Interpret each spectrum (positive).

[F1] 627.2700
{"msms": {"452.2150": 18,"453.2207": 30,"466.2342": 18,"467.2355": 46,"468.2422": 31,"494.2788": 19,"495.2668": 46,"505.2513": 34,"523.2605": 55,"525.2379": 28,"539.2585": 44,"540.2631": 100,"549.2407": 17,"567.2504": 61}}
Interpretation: Unknown. Eluted at 20.8 min.

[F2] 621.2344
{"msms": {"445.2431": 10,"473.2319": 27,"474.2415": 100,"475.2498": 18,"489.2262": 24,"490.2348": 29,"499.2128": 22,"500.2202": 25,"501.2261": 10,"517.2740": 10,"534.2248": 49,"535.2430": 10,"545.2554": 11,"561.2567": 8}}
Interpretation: Unknown. Eluted at 20.8 min.

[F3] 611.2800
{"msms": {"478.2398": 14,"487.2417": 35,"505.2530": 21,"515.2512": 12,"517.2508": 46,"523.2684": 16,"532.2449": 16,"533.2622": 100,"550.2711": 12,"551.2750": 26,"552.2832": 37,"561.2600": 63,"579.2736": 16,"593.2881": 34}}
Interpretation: Not annotated. Eluted at 20.9 min.

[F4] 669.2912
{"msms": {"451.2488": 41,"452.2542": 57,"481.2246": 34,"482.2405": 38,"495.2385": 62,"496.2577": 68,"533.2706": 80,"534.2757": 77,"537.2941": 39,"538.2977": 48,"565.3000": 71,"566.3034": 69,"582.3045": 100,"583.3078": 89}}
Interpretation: No confident match or formula. Eluted at 21.0 min.

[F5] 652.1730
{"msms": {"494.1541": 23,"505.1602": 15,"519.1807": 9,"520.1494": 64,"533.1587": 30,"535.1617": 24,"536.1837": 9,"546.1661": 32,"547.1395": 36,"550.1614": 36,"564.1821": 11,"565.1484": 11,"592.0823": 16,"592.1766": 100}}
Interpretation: Unknown. Eluted at 21.1 min.

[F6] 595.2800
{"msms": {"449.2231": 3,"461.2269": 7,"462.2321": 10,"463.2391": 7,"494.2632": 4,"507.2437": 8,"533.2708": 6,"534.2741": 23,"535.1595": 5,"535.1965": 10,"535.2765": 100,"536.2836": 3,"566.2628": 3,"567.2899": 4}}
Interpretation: Unknown. Eluted at 21.1 min.

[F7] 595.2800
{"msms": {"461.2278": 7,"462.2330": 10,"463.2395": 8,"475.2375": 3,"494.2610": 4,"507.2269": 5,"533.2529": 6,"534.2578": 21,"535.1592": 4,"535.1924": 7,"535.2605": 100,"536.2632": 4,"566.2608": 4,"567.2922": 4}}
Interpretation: Unassigned. Eluted at 21.1 min.

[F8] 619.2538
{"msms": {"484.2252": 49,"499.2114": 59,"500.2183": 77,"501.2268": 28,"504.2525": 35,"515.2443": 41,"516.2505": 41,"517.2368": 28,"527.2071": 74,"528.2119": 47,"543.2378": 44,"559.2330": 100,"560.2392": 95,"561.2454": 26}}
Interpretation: No confident match or formula. Eluted at 21.6 min.

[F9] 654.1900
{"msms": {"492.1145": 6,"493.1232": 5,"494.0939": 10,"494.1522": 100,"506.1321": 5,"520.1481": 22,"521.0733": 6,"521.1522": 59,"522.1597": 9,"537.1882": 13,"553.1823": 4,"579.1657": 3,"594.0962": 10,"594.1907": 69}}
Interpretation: Not annotated. Eluted at 21.6 min.

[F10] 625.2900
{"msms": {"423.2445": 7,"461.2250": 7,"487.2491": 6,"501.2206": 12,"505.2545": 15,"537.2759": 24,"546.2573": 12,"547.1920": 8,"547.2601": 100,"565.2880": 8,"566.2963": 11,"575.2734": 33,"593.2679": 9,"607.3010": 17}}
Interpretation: Not annotated. Eluted at 21.6 min.

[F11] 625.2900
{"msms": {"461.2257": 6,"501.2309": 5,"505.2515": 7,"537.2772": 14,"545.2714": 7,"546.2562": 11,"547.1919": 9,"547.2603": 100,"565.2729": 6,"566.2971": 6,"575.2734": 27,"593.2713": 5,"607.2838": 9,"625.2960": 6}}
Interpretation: No annotation. Eluted at 21.6 min.

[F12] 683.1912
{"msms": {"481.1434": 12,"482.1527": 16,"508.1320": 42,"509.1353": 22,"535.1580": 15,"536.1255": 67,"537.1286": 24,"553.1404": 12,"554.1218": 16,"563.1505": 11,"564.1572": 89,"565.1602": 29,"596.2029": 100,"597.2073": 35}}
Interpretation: No annotation. Eluted at 21.7 min.

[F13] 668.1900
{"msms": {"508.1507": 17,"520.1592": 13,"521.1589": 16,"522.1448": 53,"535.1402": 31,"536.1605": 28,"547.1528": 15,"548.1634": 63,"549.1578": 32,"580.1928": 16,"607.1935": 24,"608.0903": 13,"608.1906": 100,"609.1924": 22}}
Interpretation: No annotation. Eluted at 21.7 min.

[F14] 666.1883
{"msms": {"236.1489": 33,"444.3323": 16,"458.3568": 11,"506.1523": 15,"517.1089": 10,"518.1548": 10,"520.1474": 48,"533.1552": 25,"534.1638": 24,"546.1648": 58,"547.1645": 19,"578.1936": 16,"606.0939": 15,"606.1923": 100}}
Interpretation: Not annotated. Eluted at 21.7 min.

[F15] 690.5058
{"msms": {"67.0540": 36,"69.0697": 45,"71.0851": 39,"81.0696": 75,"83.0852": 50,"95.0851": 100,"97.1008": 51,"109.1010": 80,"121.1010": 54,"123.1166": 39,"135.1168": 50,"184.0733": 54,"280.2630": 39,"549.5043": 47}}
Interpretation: PC 29:1, C37H72NO8P, [M+H]+; phosphatidylcholine by its class-specific fragments. Eluted at 21.8 min.
Assigned peaks: 280.2630: C18H34NO+; 184.0733: C5H15NO4P+; 135.1168: C10H15+; 123.1166: C9H15+; 121.1010: C9H13+; 109.1010: C8H13+; 97.1008: C7H13+; 95.0851: C7H11+; 83.0852: C6H11+; 81.0696: C6H9+; 71.0851: C5H11+; 69.0697: C5H9+; 67.0540: C5H7+

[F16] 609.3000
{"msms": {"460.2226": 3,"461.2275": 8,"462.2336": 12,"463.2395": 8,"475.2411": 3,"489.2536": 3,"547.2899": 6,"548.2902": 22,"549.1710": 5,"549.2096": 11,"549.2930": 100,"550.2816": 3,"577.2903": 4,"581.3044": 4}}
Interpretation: Not annotated. Eluted at 21.9 min.

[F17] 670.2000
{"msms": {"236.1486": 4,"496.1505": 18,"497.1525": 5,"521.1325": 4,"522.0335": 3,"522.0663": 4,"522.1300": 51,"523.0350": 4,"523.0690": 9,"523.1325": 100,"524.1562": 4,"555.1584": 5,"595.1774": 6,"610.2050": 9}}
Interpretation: No confident match or formula. Eluted at 22.1 min.

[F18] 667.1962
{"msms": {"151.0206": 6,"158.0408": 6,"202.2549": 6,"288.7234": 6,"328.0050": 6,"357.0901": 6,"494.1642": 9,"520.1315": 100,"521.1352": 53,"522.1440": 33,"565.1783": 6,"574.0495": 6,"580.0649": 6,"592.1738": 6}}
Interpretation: Not annotated. Eluted at 22.2 min.

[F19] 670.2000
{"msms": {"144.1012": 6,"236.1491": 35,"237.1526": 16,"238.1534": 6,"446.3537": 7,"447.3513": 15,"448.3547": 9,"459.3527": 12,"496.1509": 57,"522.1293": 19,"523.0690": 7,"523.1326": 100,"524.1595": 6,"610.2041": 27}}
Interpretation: Not annotated. Eluted at 22.2 min.

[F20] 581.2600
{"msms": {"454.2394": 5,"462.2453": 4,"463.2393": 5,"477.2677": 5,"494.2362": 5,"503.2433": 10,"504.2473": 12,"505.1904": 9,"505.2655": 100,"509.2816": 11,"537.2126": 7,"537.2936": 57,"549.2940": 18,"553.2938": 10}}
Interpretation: No confident match or formula. Eluted at 22.3 min.

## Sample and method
Source given for the study: environmental samples
MS platform: Q Exactive
Preparation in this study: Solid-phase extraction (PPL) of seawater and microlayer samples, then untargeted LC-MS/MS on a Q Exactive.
Extract: solid-phase extraction (PPL)
Setting: seaspray mesocosm
Material: total organic matter
Title: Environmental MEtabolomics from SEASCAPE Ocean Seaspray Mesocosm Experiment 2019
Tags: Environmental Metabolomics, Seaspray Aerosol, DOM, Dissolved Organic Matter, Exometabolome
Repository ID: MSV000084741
